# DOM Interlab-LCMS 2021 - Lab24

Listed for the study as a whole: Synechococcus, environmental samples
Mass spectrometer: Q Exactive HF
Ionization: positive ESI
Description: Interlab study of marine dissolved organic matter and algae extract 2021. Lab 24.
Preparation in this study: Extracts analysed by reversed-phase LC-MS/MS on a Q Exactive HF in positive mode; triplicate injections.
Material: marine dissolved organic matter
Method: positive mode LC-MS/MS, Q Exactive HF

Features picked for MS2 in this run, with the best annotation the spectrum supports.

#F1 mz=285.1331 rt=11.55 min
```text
267.123 | 100 = C14H19O5+ loss of H2O
221.118 | 97 = C13H17O3+ loss of CH2O2 + H2O
249.112 | 75 = C14H17O4+ loss of 2 H2O
239.092 | 58 = C12H15O5+ loss of C2H6O
225.076 | 53 = C11H13O5+ loss of C3H8O
239.128 | 47 = C13H19O4+ loss of CH2O2
193.086 | 46 = C11H13O3+ loss of C3H8O3
221.081 | 46 = C12H13O4+ loss of C2H8O2
207.066 | 45 = C11H11O4+ loss of C3H10O2
179.070 | 45 = C10H11O3+
207.102 | 43 = C12H15O3+ loss of C2H6O3
165.055 | 41 = C9H9O3+
267.088 | 40
203.107 | 37 = C13H15O2+ loss of CH6O4
161.096 | 37 = C11H13O+
231.102 | 34 = C14H15O3+ loss of 3 H2O
268.978 | 33
147.081 | 31 = C10H11O+
```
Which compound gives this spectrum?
Likely formula C14H20O6 ([M+H]+, ion C14H21O6+).

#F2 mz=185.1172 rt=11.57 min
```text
95.049 | 100 = C6H7O+ loss of C4H10O2
109.065 | 93 = C7H9O+ loss of C3H8O2
153.091 | 93 = C9H13O2+ loss of CH4O
135.081 | 59 = C9H11O+ loss of CH6O2
167.107 | 46 = C10H15O2+ loss of H2O
107.086 | 45 = C8H11+ loss of C2H6O3
111.080 | 37 = C7H11O+ loss of C3H6O2
125.060 | 36 = C7H9O2+ loss of C3H8O
93.070 | 35 = C7H9+ loss of C3H8O3
125.096 | 26 = C8H13O+ loss of C2H4O2
185.117 | 23 = C10H17O3+ precursor
153.055 | 22
121.101 | 20 = C9H13+ loss of CH2O2 + H2O
83.086 | 19 = C6H11+
97.065 | 17 = C6H9O+ loss of C4H8O2
135.044 | 16
139.112 | 14 = C9H15O+ loss of CH2O2
149.096 | 14 = C10H13O+ loss of 2 H2O
```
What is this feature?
Likely formula C10H16O3 ([M+H]+, ion C10H17O3+).

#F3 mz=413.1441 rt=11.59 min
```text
395.134 | 100 = C19H23O9+ loss of H2O
349.127 | 98
331.117 | 94 = C18H19O6+ loss of CH6O4
377.123 | 89 = C19H21O8+ loss of 2 H2O
303.123 | 71 = C17H19O5+
317.102 | 62 = C17H17O6+ loss of C2H8O4
289.107 | 51 = C16H17O5+
243.102 | 50 = C15H15O3+
271.096 | 49 = C16H15O4+
285.112 | 46 = C17H17O4+
201.091 | 46 = C13H13O2+
367.139 | 42 = C18H23O8+ loss of CH2O2
257.117 | 39 = C16H17O3+
339.134 | 38
303.086 | 37
217.086 | 37 = C13H13O3+
359.112 | 36 = C19H19O7+ loss of 3 H2O
231.101 | 35 = C14H15O3+
```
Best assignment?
Likely formula C19H24O10 ([M+H]+, ion C19H25O10+).

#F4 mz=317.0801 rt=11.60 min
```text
200.038 | 100 = C8H10NO3S+
257.059 | 48 = C10H13N2O4S+ loss of C2H4O2
140.017 | 32 = C6H6NOS+
172.043 | 32 = C7H10NO2S+
228.033 | 25 = C9H10NO4S+ loss of C3H7NO2
285.054 | 14 = C11H13N2O5S+ loss of CH4O
317.080 | 10 = C12H17N2O6S+ precursor
112.022 | 5 = C5H6NS+
225.033 | 4 = C9H9N2O3S+ loss of C3H8O3
79.021 | 4 = C2H7OS+
271.132 | 3
```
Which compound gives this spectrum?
Likely formula C12H16N2O6S ([M+H]+, ion C12H17N2O6S+). Likely class: Carboxylic acids and derivatives.
Chance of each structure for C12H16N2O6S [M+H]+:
  COC(=O)CNC(=O)C1CSC2(C(=O)OC)CCC(=O)N12 (in silico): 0.11
  none of these: 0.89

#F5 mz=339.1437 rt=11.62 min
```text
321.134 | 100 = C17H21O6+ loss of H2O
275.128 | 89 = C16H19O4+ loss of CH2O2 + H2O
303.122 | 83 = C17H19O5+ loss of 2 H2O
321.096 | 78
275.091 | 71 = C15H15O5+ loss of C2H8O2
293.101 | 68
215.107 | 62 = C14H15O2+
307.131 | 62
261.111 | 60
201.091 | 57 = C13H13O2+
247.096 | 54 = C14H15O4+ loss of C3H8O3
233.081 | 54 = C13H13O4+
293.137 | 52
257.117 | 52 = C16H17O3+ loss of CH6O4
219.102 | 47 = C13H15O3+
233.117 | 46 = C14H17O3+
229.086 | 46 = C14H13O3+
203.107 | 45 = C13H15O2+
```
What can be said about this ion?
Likely formula C17H22O7 ([M+H]+, ion C17H23O7+).

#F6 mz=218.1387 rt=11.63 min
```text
155.107 | 100 = C9H15O2+ loss of CH5NO2
201.112 | 20 = C10H17O4+ loss of NH3
97.065 | 14 = C6H9O+
113.096 | 8 = C7H13O+
95.086 | 5 = C7H11+
143.070 | 4 = C7H11O3+ loss of C3H9NO
169.086 | 4
174.084 | 3
218.139 | 3 = C10H20NO4+ precursor
156.074 | 3
```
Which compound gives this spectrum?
The ion is C10H20NO4+.

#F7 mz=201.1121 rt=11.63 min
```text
155.107 | 100 = C9H15O2+ loss of CH2O2
97.065 | 61 = C6H9O+
151.075 | 39 = C9H11O2+ loss of CH6O2
113.096 | 38 = C7H13O+ loss of C3H4O3
123.080 | 34 = C8H11O+ loss of C2H6O3
95.086 | 31 = C7H11+
186.104 | 30
115.075 | 19 = C6H11O2+ loss of C4H6O2
183.102 | 18 = C10H15O3+ loss of H2O
137.096 | 15 = C9H13O+ loss of CH2O2 + H2O
141.055 | 13 = C7H9O3+ loss of C3H8O
101.060 | 12 = C5H9O2+
141.091 | 12 = C8H13O2+ loss of C2H4O2
165.091 | 11 = C10H13O2+ loss of 2 H2O
129.055 | 9 = C6H9O3+ loss of C4H8O
143.070 | 8 = C7H11O3+ loss of C3H6O
173.096 | 8
105.070 | 8 = C8H9+ loss of C2H8O4
```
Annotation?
The ion is C10H17O4+. Co-elutes with F6, which gives this ion as a fragment: possibly formed in the source.

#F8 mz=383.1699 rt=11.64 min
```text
319.117 | 100 = C17H19O6+ loss of C2H8O2
365.121 | 97
347.113 | 70
337.127 | 69
273.112 | 60 = C16H17O4+
301.107 | 59 = C17H17O5+ loss of C2H10O3
259.097 | 55
305.101 | 54
215.107 | 42 = C14H15O2+
287.091 | 42 = C16H15O5+ loss of C3H12O3
231.102 | 41 = C14H15O3+
301.144 | 40 = C18H21O4+ loss of CH6O4
291.121 | 39
277.106 | 37
245.117 | 37 = C15H17O3+
347.148 | 35
213.091 | 35
333.095 | 34
```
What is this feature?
Likely formula C19H26O8 ([M+H]+, ion C19H27O8+).

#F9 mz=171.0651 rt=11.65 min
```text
111.044 | 100 = C6H7O2+ loss of C2H4O2
125.096 | 15
143.070 | 13 = C7H11O3+ loss of CO
153.091 | 13
83.086 | 11 = C6H11+ loss of C2O4
111.080 | 9
69.070 | 9 = C5H9+
107.086 | 8
83.049 | 6 = C5H7O+ loss of C3H4O3
93.070 | 5 = C7H9+ loss of CH2O4
55.055 | 4 = C4H7+
97.065 | 4
135.117 | 4
153.127 | 3
135.080 | 3
139.039 | 3
```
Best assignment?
Likely formula C8H10O4 ([M+H]+, ion C8H11O4+).

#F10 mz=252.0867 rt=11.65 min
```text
252.087 | 100 = C12H14NO5+ precursor
234.076 | 58 = C12H12NO4+ loss of H2O
220.097 | 6
220.060 | 4 = C11H10NO4+ loss of CH4O
234.111 | 3
192.065 | 3 = C10H10NO3+ loss of C2H4O2
121.065 | 3 = C8H9O+
192.102 | 3
```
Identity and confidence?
The ion is C12H14NO5+.

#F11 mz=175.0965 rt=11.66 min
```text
83.086 | 100 = C6H11+ loss of C2H4O4
175.097 | 90 = C8H15O4+ precursor
111.080 | 65 = C7H11O+ loss of CH2O2 + H2O
157.086 | 24 = C8H13O3+ loss of H2O
129.091 | 19 = C7H13O2+ loss of CH2O2
69.070 | 13 = C5H9+
55.055 | 11 = C4H7+
139.075 | 10 = C8H11O2+ loss of 2 H2O
147.081 | 7
157.101 | 5
119.086 | 4
115.075 | 4
131.086 | 3
```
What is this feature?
Likely formula C8H14O4 ([M+H]+, ion C8H15O4+). Likely class: Fatty Acyls.
Chance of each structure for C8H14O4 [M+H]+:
  Suberic acid, O=C(O)CCCCCCC(=O)O: 0.28
  none of these: 0.72

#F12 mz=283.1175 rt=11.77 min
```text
205.086 | 100 = C12H13O3+ loss of C2H6O3
265.107 | 93 = C14H17O5+ loss of H2O
283.117 | 87 = C14H19O6+ precursor
219.102 | 84 = C13H15O3+ loss of CH2O2 + H2O
237.112 | 79 = C13H17O4+ loss of CH2O2
177.091 | 73 = C11H13O2+
191.107 | 72 = C12H15O2+ loss of C2H4O4
163.075 | 72 = C10H11O2+
251.091 | 72 = C13H15O5+ loss of CH4O
205.043 | 64
149.096 | 61 = C10H13O+
223.096 | 55 = C12H15O4+ loss of C2H4O2
191.070 | 45 = C11H11O3+ loss of C3H8O3
233.081 | 44 = C13H13O4+ loss of CH6O2
209.081 | 40 = C11H13O4+ loss of C3H6O2
247.097 | 38 = C14H15O4+ loss of 2 H2O
159.080 | 37 = C11H11O+
265.142 | 36
```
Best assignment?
The ion is C14H19O6+.

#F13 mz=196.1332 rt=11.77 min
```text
196.133 | 100 = C11H18NO2+ precursor
178.123 | 45 = C11H16NO+ loss of H2O
110.096 | 13 = C7H12N+ loss of C4H6O2
136.076 | 5 = C8H10NO+ loss of C3H8O
154.123 | 5 = C9H16NO+ loss of C2H2O
164.071 | 3
110.060 | 2 = C6H8NO+ loss of C5H10O
107.049 | 2 = C7H7O+ loss of C4H11NO
152.144 | 2 = C10H18N+ loss of CO2
96.044 | 2
```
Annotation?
The ion is C11H18NO2+.

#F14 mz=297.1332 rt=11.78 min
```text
279.123 | 100 = C15H19O5+ loss of H2O
233.117 | 76 = C14H17O3+ loss of CH2O2 + H2O
297.133 | 65 = C15H21O6+ precursor
219.102 | 63 = C13H15O3+ loss of C2H6O3
251.092 | 60 = C13H15O5+ loss of C2H6O
251.128 | 60 = C14H19O4+ loss of CH2O2
191.107 | 56 = C12H15O2+
191.071 | 53 = C11H11O3+
261.112 | 50 = C15H17O4+ loss of 2 H2O
279.086 | 48
205.086 | 44 = C12H13O3+ loss of C3H8O3
265.119 | 42
163.075 | 40 = C10H11O2+
177.091 | 40 = C11H13O2+
173.096 | 40 = C12H13O+
233.081 | 34 = C13H13O4+ loss of C2H8O2
205.123 | 34 = C13H17O2+ loss of C2H4O4
215.107 | 34 = C14H15O2+ loss of CH6O4
```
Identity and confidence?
Likely formula C15H20O6 ([M+H]+, ion C15H21O6+).

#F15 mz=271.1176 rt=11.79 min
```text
239.091 | 100 = C12H15O5+ loss of CH4O
193.086 | 91 = C11H13O3+ loss of C2H6O3
253.107 | 87 = C13H17O5+ loss of H2O
179.070 | 63 = C10H11O3+ loss of C3H8O3
211.097 | 62 = C11H15O4+ loss of C2H4O2
225.112 | 58 = C12H17O4+ loss of CH2O2
221.081 | 57 = C12H13O4+ loss of CH6O2
207.102 | 56 = C12H15O3+ loss of CH2O2 + H2O
165.091 | 50 = C10H13O2+
111.044 | 50 = C6H7O2+
235.097 | 45 = C13H15O4+ loss of 2 H2O
175.076 | 41 = C11H11O2+ loss of C2H8O4
151.075 | 37 = C9H11O2+
179.106 | 35 = C11H15O2+ loss of C2H4O4
271.117 | 34 = C13H19O6+ precursor
147.080 | 33 = C10H11O+
123.081 | 28 = C8H11O+
155.070 | 27 = C8H11O3+
```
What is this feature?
Likely formula C13H18O6 ([M+H]+, ion C13H19O6+).

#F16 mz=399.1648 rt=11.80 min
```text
117.055 | 100 = C5H9O3+
89.060 | 33 = C4H9O2+
335.112 | 25
133.086 | 21 = C6H13O3+
289.107 | 20 = C16H17O5+
363.143 | 20 = C19H23O7+ loss of 2 H2O
381.115 | 19
303.086 | 19 = C16H15O6+ loss of C3H12O3
317.102 | 17 = C17H17O6+ loss of C2H10O3
363.107 | 17
59.049 | 17 = C3H7O+
275.092 | 16
321.096 | 16 = C16H17O7+ loss of C3H10O2
317.137 | 15
231.102 | 14 = C14H15O3+
303.122 | 14 = C17H19O5+ loss of C2H8O4
335.148 | 14
353.123 | 13 = C17H21O8+ loss of C2H6O
```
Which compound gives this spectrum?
Likely formula C19H26O9 ([M+H]+, ion C19H27O9+).

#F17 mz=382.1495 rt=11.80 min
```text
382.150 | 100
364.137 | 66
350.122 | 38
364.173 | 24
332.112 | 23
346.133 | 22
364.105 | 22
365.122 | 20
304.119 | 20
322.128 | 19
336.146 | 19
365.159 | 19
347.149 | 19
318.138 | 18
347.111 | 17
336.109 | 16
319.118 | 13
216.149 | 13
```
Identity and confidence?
Unknown.

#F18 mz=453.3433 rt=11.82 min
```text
453.344 | 100 = C24H45N4O4+ precursor
435.333 | 52 = C24H43N4O3+ loss of H2O
322.249 | 28 = C18H32N3O2+
209.165 | 22 = C12H21N2O+
114.091 | 11 = C6H12NO+
228.160 | 7 = C12H22NO3+
226.192 | 5 = C12H24N3O+
340.260 | 4 = C18H34N3O3+
339.276 | 3 = C18H35N4O2+
227.176 | 3 = C12H23N2O2+
96.081 | 3 = C6H10N+
113.107 | 2 = C6H13N2+
304.165 | 2
```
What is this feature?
The ion is C24H45N4O4+.

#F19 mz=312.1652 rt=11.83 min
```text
117.055 | 100 = C5H9O3+
294.133 | 11
59.049 | 10 = C3H7O+
161.081 | 8 = C7H13O4+
280.118 | 6
295.139 | 5
280.081 | 5
266.138 | 4
103.075 | 4 = C5H11O2+
234.112 | 4
294.095 | 4
295.118 | 4
268.072 | 4
312.164 | 3 = C12H26NO8+ precursor
252.123 | 3
```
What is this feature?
Likely formula C12H22O8 ([M+NH4]+, ion C12H26NO8+).
Chance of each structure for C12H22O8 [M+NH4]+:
  COC(=O)COCCOCCOCCOCC(=O)OC: 0.09
  CC(O)C(=O)OCCOCCOCCOC(=O)C(C)O: 0.08
  O=C(O)CCOCCOCCOCCOCCC(=O)O: 0.06
  COCC(=O)OCCOCCOCCOC(=O)COC: 0.04
  none of these: 0.73

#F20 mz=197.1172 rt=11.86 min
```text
197.117 | 100 = C11H17O3+ precursor
179.107 | 92 = C11H15O2+ loss of H2O
135.117 | 37 = C10H15+ loss of CH2O3
133.101 | 21 = C10H13+ loss of CH2O2 + H2O
161.096 | 21 = C11H13O+ loss of 2 H2O
107.086 | 20 = C8H11+ loss of C3H6O3
137.060 | 12 = C8H9O2+ loss of C3H8O
151.075 | 9 = C9H11O2+ loss of C2H6O
151.112 | 8 = C10H15O+ loss of CH2O2
137.096 | 6 = C9H13O+ loss of C2H4O2
93.070 | 6 = C7H9+
109.065 | 5 = C7H9O+ loss of C4H8O2
123.080 | 5 = C8H11O+ loss of C3H6O2
109.101 | 4 = C8H13+ loss of C3H4O3
165.055 | 4
95.086 | 4 = C7H11+
119.086 | 3 = C9H11+ loss of C2H6O3
179.071 | 3
```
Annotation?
Neutral formula C11H16O3 ([M+H]+); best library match Loliolide, SMILES CC1(C)CC(O)CC2(C)OC(=O)C=C12. (Benzofurans)
